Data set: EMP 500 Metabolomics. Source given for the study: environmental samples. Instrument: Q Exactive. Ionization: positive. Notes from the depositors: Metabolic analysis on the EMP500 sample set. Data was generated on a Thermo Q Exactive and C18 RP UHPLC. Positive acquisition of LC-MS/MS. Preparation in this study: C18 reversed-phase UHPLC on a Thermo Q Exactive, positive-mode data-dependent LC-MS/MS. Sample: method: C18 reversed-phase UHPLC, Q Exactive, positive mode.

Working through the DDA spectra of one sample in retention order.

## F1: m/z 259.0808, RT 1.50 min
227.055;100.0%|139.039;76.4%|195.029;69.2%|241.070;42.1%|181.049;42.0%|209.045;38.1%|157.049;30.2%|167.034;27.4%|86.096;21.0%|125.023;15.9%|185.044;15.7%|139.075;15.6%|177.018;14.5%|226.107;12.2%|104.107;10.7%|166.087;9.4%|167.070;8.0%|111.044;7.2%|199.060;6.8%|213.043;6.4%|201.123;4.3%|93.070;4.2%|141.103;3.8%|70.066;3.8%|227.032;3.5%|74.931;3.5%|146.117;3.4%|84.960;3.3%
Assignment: Formula C11H14O7 ([M+H]+), rings plus double bonds: 5. No structure assigned.
Annotated peaks: 93.070 C7H9+ (loss of C4H6O7); 111.044 C6H7O2+ (loss of C5H8O5); 125.023 C6H5O3+ (loss of C5H10O4); 139.039 C7H7O3+ (loss of C4H8O4); 139.075 C8H11O2+ (loss of C3H4O5); 157.049 C7H9O4+ (loss of C4H6O3); 167.034 C8H7O4+ (loss of C3H8O3); 167.070 C9H11O3+ (loss of C2H4O4); 177.018 C9H5O4+ (loss of C2H10O3); 181.049 C9H9O4+ (loss of C2H6O3); 185.044 C8H9O5+ (loss of C3H6O2); 195.029 C9H7O5+ (loss of C2H8O2); 199.060 C9H11O5+ (loss of C2H4O2); 209.045 C10H9O5+ (loss of CH6O2); 227.055 C10H11O6+ (loss of CH4O); 241.070 C11H13O6+ (loss of H2O)

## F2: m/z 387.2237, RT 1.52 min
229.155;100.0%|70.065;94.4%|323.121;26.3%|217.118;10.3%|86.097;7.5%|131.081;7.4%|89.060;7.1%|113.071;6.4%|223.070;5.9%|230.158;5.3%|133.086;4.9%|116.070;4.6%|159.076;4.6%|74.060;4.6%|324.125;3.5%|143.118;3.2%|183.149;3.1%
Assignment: Ion C17H31N4O6+, likely [M+H]+ of C17H30N4O6; structure open. Likely class: Polypeptides.
Annotated peaks: 70.065 C4H8N+; 74.060 C3H8NO+; 86.097 C5H12N+; 89.060 C4H9O2+; 113.071 C5H9N2O+; 116.070 C5H10NO2+; 131.081 C5H11N2O2+; 133.086 C6H13O3+; 159.076 C6H11N2O3+; 217.118 C9H17N2O4+ (loss of C8H14N2O2); 229.155 C11H21N2O3+ (loss of C6H10N2O3)
Candidates for C17H30N4O6 [M+H]+, with the chance of each: CCC(C)C(NC(=O)C1CCCN1C(=O)CNC(=O)C(N)C(C)O)C(=O)O (in silico), p=0.08; CC(C)CC(NC(=O)C1CCCN1C(=O)CNC(=O)C(N)C(C)O)C(=O)O (in silico), p=0.05; none of these, p=0.87

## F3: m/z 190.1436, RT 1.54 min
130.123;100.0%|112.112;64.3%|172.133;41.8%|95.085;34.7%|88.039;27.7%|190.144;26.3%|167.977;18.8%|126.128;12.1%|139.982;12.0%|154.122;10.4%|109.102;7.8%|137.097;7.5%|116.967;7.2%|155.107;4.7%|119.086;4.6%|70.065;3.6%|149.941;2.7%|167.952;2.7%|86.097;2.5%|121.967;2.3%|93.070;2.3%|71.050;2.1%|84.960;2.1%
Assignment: Ion C9H20NO3+, likely [M+H]+ of C9H19NO3; structure open.
Annotated peaks: 88.039 C3H6NO2+ (loss of C6H14O); 95.085 C7H11+ (loss of C2H9NO3); 109.102 C8H13+ (loss of CH7NO3); 112.112 C7H14N+ (loss of C2H6O3); 119.086 C9H11+ (loss of H9NO3); 126.128 C8H16N+ (loss of CH2O2 + H2O); 130.123 C7H16NO+ (loss of C2H4O2); 137.097 C9H13O+ (loss of 2 H2O + NH3); 154.122 C9H16NO+ (loss of 2 H2O); 155.107 C9H15O2+ (loss of H2O + NH3); 172.133 C9H18NO2+ (loss of H2O); 190.144 precursor
Candidates for C9H19NO3 [M+H]+, with the chance of each: CCCCCC(O)C(N)CC(=O)O (in silico), p=0.13; none of these, p=0.87

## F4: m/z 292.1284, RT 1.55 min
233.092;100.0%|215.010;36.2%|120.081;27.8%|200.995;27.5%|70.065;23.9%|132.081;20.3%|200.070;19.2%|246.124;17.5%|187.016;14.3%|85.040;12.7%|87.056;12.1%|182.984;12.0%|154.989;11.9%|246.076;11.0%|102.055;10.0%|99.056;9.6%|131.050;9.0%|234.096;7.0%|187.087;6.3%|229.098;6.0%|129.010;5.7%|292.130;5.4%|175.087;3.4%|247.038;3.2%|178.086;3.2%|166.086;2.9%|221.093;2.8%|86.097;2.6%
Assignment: The ion is C14H18N3O4+.
Annotated peaks: 70.065 C4H8N+; 85.040 C3H5N2O+; 87.056 C3H7N2O+; 99.056 C4H7N2O+ (loss of C10H11NO3); 102.055 C4H8NO2+ (loss of C10H10N2O2); 120.081 C8H10N+ (loss of C6H8N2O4); 131.050 C9H7O+ (loss of C5H11N3O3); 132.081 C9H10N+ (loss of C5H8N2O4); 187.087 C11H11N2O+ (loss of C3H7NO3); 200.070 C12H10NO2+ (loss of C2H8N2O2); 229.098 C13H13N2O2+ (loss of CH5NO2); 233.092 C12H13N2O3+ (loss of C2H5NO); 246.076 C13H12NO4+ (loss of CH6N2); 246.124 C13H16N3O2+ (loss of CH2O2); 292.130 precursor
Candidates for C14H17N3O4 [M+H]+, with the chance of each: O=C1CC(C(=O)NC(Cc2ccccc2)C(=O)O)NCN1 (in silico), p=0.11; none of these, p=0.89

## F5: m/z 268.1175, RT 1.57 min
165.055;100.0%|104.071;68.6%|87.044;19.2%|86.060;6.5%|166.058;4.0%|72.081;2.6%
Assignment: The ion is C13H18NO5+. Likely class: Carboxylic acids and derivatives.
Annotated peaks: 86.060 C4H8NO+ (loss of C9H10O4); 87.044 C4H7O2+ (loss of C9H11NO3); 104.071 C4H10NO2+ (loss of C9H8O3); 165.055 C9H9O3+ (loss of C4H9NO2)

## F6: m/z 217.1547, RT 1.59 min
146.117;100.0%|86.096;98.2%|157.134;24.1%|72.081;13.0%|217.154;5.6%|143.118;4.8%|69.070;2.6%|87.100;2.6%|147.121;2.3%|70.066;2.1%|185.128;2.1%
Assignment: Ion C10H21N2O3+, likely [M+H]+ of C10H20N2O3; structure open.
Annotated peaks: 72.081 C4H10N+ (loss of C6H11NO3); 86.096 C5H12N+ (loss of C5H9NO3); 143.118 C7H15N2O+ (loss of C3H6O2); 146.117 C7H16NO2+ (loss of C3H5NO); 157.134 C8H17N2O+ (loss of C2H4O2); 217.154 precursor

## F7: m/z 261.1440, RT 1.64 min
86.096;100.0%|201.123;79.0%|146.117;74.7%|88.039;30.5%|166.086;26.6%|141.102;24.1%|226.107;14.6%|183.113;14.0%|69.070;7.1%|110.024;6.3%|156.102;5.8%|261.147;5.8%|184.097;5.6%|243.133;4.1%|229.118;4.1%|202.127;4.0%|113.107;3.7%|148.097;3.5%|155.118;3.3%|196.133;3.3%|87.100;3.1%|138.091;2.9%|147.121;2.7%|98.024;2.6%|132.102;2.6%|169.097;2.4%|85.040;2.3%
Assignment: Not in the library, but it fragments like aspartylleucine (CC(C)CC(NC(=O)C(N)CC(=O)O)C(=O)O) offset by +14.0157 = +CH2. That gives C11H20N2O5 ([M+H]+). Suggests one more CH2 (methylated form or homolog). The formula is firmer than the structure.
Annotated peaks: 69.070 C5H9+ (loss of C6H12N2O5); 85.040 C3H5N2O+ (loss of C8H16O4); 86.096 C5H12N+ (loss of C6H9NO5); 88.039 C3H6NO2+ (loss of C8H15NO3); 98.024 C4H4NO2+ (loss of C7H17NO3); 110.024 C5H4NO2+ (loss of C6H17NO3); 113.107 C6H13N2+ (loss of C5H8O5); 132.102 C6H14NO2+ (loss of C5H7NO3); 141.102 C7H13N2O+ (loss of C4H8O4); 146.117 C7H16NO2+ (loss of C4H5NO3); 155.118 C8H15N2O+ (loss of C3H6O4); 156.102 C8H14NO2+ (loss of C3H7NO3); 166.086 C9H12NO2+ (loss of C2H9NO3); 169.097 C8H13N2O2+ (loss of C3H8O3); 183.113 C9H15N2O2+ (loss of C2H6O3); 184.097 C9H14NO3+ (loss of C2H7NO2); 201.123 C9H17N2O3+ (loss of C2H4O2); 226.107 C11H16NO4+ (loss of H2O + NH3); 229.118 C10H17N2O4+ (loss of CH4O); 243.133 C11H19N2O4+ (loss of H2O); 261.147 precursor

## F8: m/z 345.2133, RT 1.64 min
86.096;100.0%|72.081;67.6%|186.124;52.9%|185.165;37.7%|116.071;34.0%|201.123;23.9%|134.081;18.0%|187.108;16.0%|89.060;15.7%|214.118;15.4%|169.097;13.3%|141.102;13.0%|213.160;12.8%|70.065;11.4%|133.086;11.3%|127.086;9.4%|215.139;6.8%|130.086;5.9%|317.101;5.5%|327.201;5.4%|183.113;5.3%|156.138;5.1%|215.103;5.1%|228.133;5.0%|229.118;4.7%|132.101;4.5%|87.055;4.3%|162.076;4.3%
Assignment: Ion C15H29N4O5+, likely [M+H]+ of C15H28N4O5; structure open.
Annotated peaks: 70.065 C4H8N+; 72.081 C4H10N+; 86.096 C5H12N+; 87.055 C3H7N2O+; 89.060 C4H9O2+; 116.071 C5H10NO2+; 127.086 C6H11N2O+; 130.086 C6H12NO2+; 132.101 C6H14NO2+; 133.086 C6H13O3+; 134.081 C5H12NO3+; 141.102 C7H13N2O+; 156.138 C9H18NO+ (loss of C6H11N3O4); 162.076 C6H12NO4+ (loss of C9H17N3O); 169.097 C8H13N2O2+ (loss of C7H16N2O3); 183.113 C9H15N2O2+ (loss of C6H14N2O3); 185.165 C10H21N2O+ (loss of C5H8N2O4); 186.124 C8H16N3O2+ (loss of C7H13NO3); 187.108 C8H15N2O3+ (loss of C7H14N2O2); 201.123 C9H17N2O3+ (loss of C6H12N2O2); 213.160 C11H21N2O2+ (loss of C4H8N2O3); 214.118 C9H16N3O3+ (loss of C6H13NO2); 215.103 C9H15N2O4+ (loss of C6H14N2O); 215.139 C10H19N2O3+ (loss of C5H10N2O2); 228.133 C10H18N3O3+ (loss of C5H11NO2); 229.118 C10H17N2O4+ (loss of C5H12N2O); 327.201 C15H27N4O4+ (loss of H2O)

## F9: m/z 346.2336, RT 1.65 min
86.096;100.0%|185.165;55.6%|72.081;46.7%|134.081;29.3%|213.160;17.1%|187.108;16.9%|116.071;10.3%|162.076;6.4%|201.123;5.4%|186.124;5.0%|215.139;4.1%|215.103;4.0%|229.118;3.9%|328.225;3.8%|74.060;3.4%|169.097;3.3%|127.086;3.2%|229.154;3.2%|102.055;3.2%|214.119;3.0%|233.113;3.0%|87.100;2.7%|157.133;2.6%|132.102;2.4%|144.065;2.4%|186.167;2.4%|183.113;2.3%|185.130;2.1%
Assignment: Ion C16H32N3O5+, likely [M+H]+ of C16H31N3O5; structure open.
Annotated peaks: 72.081 C4H10N+; 86.096 C5H12N+; 116.071 C5H10NO2+; 134.081 C5H12NO3+; 162.076 C6H12NO4+ (loss of C10H20N2O); 185.165 C10H21N2O+ (loss of C6H11NO4); 186.124 C8H16N3O2+ (loss of C8H16O3); 187.108 C8H15N2O3+ (loss of C8H17NO2); 201.123 C9H17N2O3+ (loss of C7H15NO2); 213.160 C11H21N2O2+ (loss of C5H11NO3); 215.103 C9H15N2O4+ (loss of C7H17NO); 215.139 C10H19N2O3+ (loss of C6H13NO2)

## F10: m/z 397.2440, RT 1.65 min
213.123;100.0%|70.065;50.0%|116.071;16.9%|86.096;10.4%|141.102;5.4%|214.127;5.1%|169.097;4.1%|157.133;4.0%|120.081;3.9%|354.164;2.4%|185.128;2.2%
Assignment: Ion C19H33N4O5+, likely [M+H]+ of C19H32N4O5; structure open.
Annotated peaks: 70.065 C4H8N+; 86.096 C5H12N+; 116.071 C5H10NO2+; 141.102 C7H13N2O+; 169.097 C8H13N2O2+; 213.123 C10H17N2O3+ (loss of C9H16N2O2)
Candidates for C19H32N4O5 [M+H]+, with the chance of each: CC(C)CC(NC(=O)C(C)N)C(=O)N1CCCC1C(=O)N1CCCC1C(=O)O (in silico), p=0.09; CCC(C)C(NC(=O)C(C)N)C(=O)N1CCCC1C(=O)N1CCCC1C(=O)O (in silico), p=0.07; CC(C)CC(N)C(=O)NC(C)C(=O)N1CCCC1C(=O)N1CCCC1C(=O)O (in silico), p=0.03; none of these, p=0.81

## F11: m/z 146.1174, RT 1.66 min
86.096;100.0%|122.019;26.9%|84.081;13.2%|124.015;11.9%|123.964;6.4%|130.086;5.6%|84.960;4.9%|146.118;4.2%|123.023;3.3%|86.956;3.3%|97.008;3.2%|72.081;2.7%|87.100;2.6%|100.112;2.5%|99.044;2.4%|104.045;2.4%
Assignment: The ion is C7H16NO2+.
Annotated peaks: 84.081 C5H10N+ (loss of C2H6O2); 86.096 C5H12N+ (loss of C2H4O2); 130.086 C6H12NO2+ (loss of CH4); 146.118 precursor

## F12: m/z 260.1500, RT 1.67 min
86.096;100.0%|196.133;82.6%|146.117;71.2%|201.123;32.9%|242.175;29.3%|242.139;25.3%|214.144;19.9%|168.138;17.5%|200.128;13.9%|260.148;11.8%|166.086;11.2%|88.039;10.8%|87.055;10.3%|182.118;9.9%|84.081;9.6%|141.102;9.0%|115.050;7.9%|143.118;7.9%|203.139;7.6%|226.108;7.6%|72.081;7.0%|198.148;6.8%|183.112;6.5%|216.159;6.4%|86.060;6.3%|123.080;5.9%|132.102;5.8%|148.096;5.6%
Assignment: Ion C12H22NO5+, likely [M+H]+ of C12H21NO5; structure open. Likely class: Carboxylic acids and derivatives.
Annotated peaks: 72.081 C4H10N+ (loss of C8H12O5); 84.081 C5H10N+ (loss of C7H12O5); 86.060 C4H8NO+ (loss of C8H14O4); 86.096 C5H12N+ (loss of C7H10O5); 88.039 C3H6NO2+ (loss of C9H16O3); 123.080 C8H11O+ (loss of C4H11NO4); 132.102 C6H14NO2+ (loss of C6H8O3); 146.117 C7H16NO2+ (loss of C5H6O3); 148.096 C6H14NO3+ (loss of C6H8O2); 166.086 C9H12NO2+ (loss of C3H10O3); 168.138 C10H18NO+ (loss of C2H4O4); 182.118 C10H16NO2+ (loss of C2H6O3); 196.133 C11H18NO2+ (loss of CH2O2 + H2O); 198.148 C11H20NO2+ (loss of CH2O3); 200.128 C10H18NO3+ (loss of C2H4O2); 214.144 C11H20NO3+ (loss of CH2O2); 216.159 C11H22NO3+ (loss of CO2); 226.108 C11H16NO4+ (loss of CH6O); 242.139 C12H20NO4+ (loss of H2O); 260.148 precursor

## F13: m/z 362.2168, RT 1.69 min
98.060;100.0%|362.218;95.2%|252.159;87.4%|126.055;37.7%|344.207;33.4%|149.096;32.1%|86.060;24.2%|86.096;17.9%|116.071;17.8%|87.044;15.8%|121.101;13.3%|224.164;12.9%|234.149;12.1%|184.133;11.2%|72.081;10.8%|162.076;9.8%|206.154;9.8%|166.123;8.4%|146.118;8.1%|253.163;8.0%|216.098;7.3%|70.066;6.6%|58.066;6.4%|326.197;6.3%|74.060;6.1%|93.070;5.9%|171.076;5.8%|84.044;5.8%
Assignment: Level 4: C17H31NO7 | [M+H]+.
Annotated peaks: 58.066 C3H8N+; 70.066 C4H8N+; 72.081 C4H10N+; 74.060 C3H8NO+; 84.044 C4H6NO+; 86.060 C4H8NO+; 86.096 C5H12N+; 87.044 C4H7O2+; 93.070 C7H9+; 98.060 C5H8NO+; 116.071 C5H10NO2+; 121.101 C9H13+; 126.055 C6H8NO2+; 146.118 C7H16NO2+; 149.096 C10H13O+; 162.076 C6H12NO4+; 166.123 C10H16NO+ (loss of C7H16O6); 184.133 C10H18NO2+ (loss of C7H14O5); 224.164 C13H22NO2+ (loss of C4H10O5); 234.149 C14H20NO2+ (loss of C3H12O5); 252.159 C14H22NO3+ (loss of C3H10O4); 326.197 C17H28NO5+ (loss of 2 H2O); 344.207 C17H30NO6+ (loss of H2O); 362.218 precursor

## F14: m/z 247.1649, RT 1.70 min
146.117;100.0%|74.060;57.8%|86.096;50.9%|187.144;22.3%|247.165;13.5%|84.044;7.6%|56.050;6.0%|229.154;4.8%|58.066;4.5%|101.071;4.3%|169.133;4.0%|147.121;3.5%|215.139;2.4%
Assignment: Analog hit: Thr-Ile | CCC(C)C(NC(=O)C(N)C(C)O)C(=O)O | [M+H]+ | delta +14.0157 | +CH2. So [M+H]+ of C11H22N2O4. Reads as one more CH2 (methylated form or homolog). The link is tentative.
Annotated peaks: 56.050 C3H6N+ (loss of C8H17NO4); 58.066 C3H8N+ (loss of C8H15NO4); 74.060 C3H8NO+ (loss of C8H15NO3); 84.044 C4H6NO+ (loss of C7H17NO3); 86.096 C5H12N+ (loss of C6H11NO4); 101.071 C4H9N2O+ (loss of C7H14O3); 146.117 C7H16NO2+ (loss of C4H7NO2); 169.133 C9H17N2O+ (loss of C2H6O3); 187.144 C9H19N2O2+ (loss of C2H4O2); 215.139 C10H19N2O3+ (loss of CH4O); 229.154 C11H21N2O3+ (loss of H2O); 247.165 precursor

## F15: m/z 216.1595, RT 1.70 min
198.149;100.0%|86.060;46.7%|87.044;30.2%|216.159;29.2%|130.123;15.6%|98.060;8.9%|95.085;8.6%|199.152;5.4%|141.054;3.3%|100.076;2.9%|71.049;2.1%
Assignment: The ion is C11H22NO3+.
Annotated peaks: 86.060 C4H8NO+ (loss of C7H14O2); 87.044 C4H7O2+ (loss of C7H15NO); 95.085 C7H11+ (loss of C4H11NO3); 98.060 C5H8NO+ (loss of C6H14O2); 130.123 C7H16NO+ (loss of C4H6O2); 198.149 C11H20NO2+ (loss of H2O); 216.159 precursor

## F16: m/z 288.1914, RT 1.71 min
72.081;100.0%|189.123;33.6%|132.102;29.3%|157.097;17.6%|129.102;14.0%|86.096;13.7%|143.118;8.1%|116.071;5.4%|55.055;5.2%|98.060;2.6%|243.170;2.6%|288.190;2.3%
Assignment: Ion C13H26N3O4+, likely [M+H]+ of C13H25N3O4; structure open. Likely class: Polypeptides.
Annotated peaks: 55.055 C4H7+; 72.081 C4H10N+; 86.096 C5H12N+; 116.071 C5H10NO2+ (loss of C8H16N2O2); 129.102 C6H13N2O+ (loss of C7H13NO3); 132.102 C6H14NO2+ (loss of C7H12N2O2); 143.118 C7H15N2O+ (loss of C6H11NO3); 157.097 C7H13N2O2+ (loss of C6H13NO2); 189.123 C8H17N2O3+ (loss of C5H9NO); 288.190 precursor
Candidates for C13H25N3O4 [M+H]+, with the chance of each: Val-Gly-Ile, CCC(C)C(NC(=O)CNC(=O)C(N)C(C)C)C(=O)O, p=0.36; Val-Gly-Leu, CC(C)CC(NC(=O)CNC(=O)C(N)C(C)C)C(=O)O, p=0.09; none of these, p=0.55

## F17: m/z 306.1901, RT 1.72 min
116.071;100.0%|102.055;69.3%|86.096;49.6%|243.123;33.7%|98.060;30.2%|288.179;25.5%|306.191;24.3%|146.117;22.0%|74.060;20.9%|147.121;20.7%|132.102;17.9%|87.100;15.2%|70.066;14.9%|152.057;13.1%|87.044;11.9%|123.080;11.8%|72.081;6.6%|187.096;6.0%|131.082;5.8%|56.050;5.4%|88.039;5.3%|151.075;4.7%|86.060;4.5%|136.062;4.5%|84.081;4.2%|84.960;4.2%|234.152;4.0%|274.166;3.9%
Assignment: Ion C14H28NO6+, likely [M+H]+ of C14H27NO6; structure open.
Annotated peaks: 56.050 C3H6N+; 70.066 C4H8N+; 72.081 C4H10N+; 74.060 C3H8NO+; 84.081 C5H10N+; 86.060 C4H8NO+; 86.096 C5H12N+; 87.044 C4H7O2+; 88.039 C3H6NO2+; 98.060 C5H8NO+; 102.055 C4H8NO2+; 116.071 C5H10NO2+ (loss of C9H18O4); 123.080 C8H11O+ (loss of C6H17NO5); 132.102 C6H14NO2+ (loss of C8H14O4); 146.117 C7H16NO2+ (loss of C7H12O4); 151.075 C9H11O2+ (loss of C5H17NO4); 187.096 C9H15O4+ (loss of C5H13NO2); 243.123 C12H19O5+ (loss of C2H9NO); 288.179 C14H26NO5+ (loss of H2O); 306.191 precursor

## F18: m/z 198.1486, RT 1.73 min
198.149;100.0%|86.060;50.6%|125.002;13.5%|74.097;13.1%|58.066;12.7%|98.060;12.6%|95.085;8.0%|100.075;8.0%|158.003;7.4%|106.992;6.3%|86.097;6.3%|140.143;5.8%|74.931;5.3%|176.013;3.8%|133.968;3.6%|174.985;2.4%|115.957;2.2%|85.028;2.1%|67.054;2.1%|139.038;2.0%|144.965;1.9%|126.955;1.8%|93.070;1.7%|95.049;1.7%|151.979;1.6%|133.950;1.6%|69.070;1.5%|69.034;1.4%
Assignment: The ion is C11H20NO2+.
Annotated peaks: 58.066 C3H8N+ (loss of C8H12O2); 67.054 C5H7+ (loss of C6H13NO2); 74.097 C4H12N+ (loss of C7H8O2); 85.028 C4H5O2+ (loss of C7H15N); 86.060 C4H8NO+ (loss of C7H12O); 86.097 C5H12N+ (loss of C6H8O2); 95.085 C7H11+ (loss of C4H9NO2); 98.060 C5H8NO+ (loss of C6H12O); 100.075 C5H10NO+ (loss of C6H10O); 140.143 C9H18N+ (loss of C2H2O2); 198.149 precursor

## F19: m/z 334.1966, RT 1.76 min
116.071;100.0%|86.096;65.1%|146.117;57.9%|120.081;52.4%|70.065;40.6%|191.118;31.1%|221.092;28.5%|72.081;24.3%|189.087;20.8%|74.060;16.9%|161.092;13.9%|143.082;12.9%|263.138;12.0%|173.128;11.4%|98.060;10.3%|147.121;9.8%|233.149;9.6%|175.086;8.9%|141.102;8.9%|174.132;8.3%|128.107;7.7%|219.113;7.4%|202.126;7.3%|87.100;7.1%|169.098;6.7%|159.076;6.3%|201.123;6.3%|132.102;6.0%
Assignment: Ion C14H28N3O6+, likely [M+H]+ of C14H27N3O6; structure open.
Annotated peaks: 70.065 C4H8N+; 72.081 C4H10N+; 74.060 C3H8NO+; 86.096 C5H12N+; 98.060 C5H8NO+; 116.071 C5H10NO2+; 120.081 C8H10N+; 128.107 C7H14NO+; 132.102 C6H14NO2+; 141.102 C7H13N2O+ (loss of C7H15NO5); 143.082 C6H11N2O2+ (loss of C8H17NO4); 146.117 C7H16NO2+ (loss of C7H12N2O4); 159.076 C6H11N2O3+ (loss of C8H17NO3); 161.092 C6H13N2O3+ (loss of C8H15NO3); 169.098 C8H13N2O2+ (loss of C6H15NO4); 173.128 C8H17N2O2+ (loss of C6H11NO4); 175.086 C10H11N2O+ (loss of C4H17NO5); 189.087 C7H13N2O4+ (loss of C7H15NO2); 191.118 C11H15N2O+ (loss of C3H13NO5); 201.123 C9H17N2O3+ (loss of C5H11NO3); 219.113 C12H15N2O2+ (loss of C2H13NO4); 221.092 C11H13N2O3+ (loss of C3H15NO3); 233.149 C10H21N2O4+ (loss of C4H7NO2); 263.138 C14H19N2O3+ (loss of H9NO3)

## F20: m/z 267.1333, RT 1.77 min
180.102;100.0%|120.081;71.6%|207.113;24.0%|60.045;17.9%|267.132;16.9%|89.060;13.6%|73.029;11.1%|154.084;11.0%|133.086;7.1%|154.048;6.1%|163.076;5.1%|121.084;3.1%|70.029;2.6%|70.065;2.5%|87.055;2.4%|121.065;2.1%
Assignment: Level 3: related to the [M+H]+ ion of Ser-phe, NC(CO)C(=O)NC(Cc1ccccc1)C(=O)O, with +CH2 (+14.0157 Da). That gives C13H18N2O4 ([M+H]+). The link is tentative.
Annotated peaks: 60.045 C2H6NO+; 70.065 C4H8N+ (loss of C9H11NO4); 87.055 C3H7N2O+ (loss of C10H12O3); 120.081 C8H10N+ (loss of C5H9NO4); 163.076 C10H11O2+ (loss of C3H8N2O2); 180.102 C10H14NO2+ (loss of C3H5NO2); 207.113 C11H15N2O2+ (loss of C2H4O2); 267.132 precursor
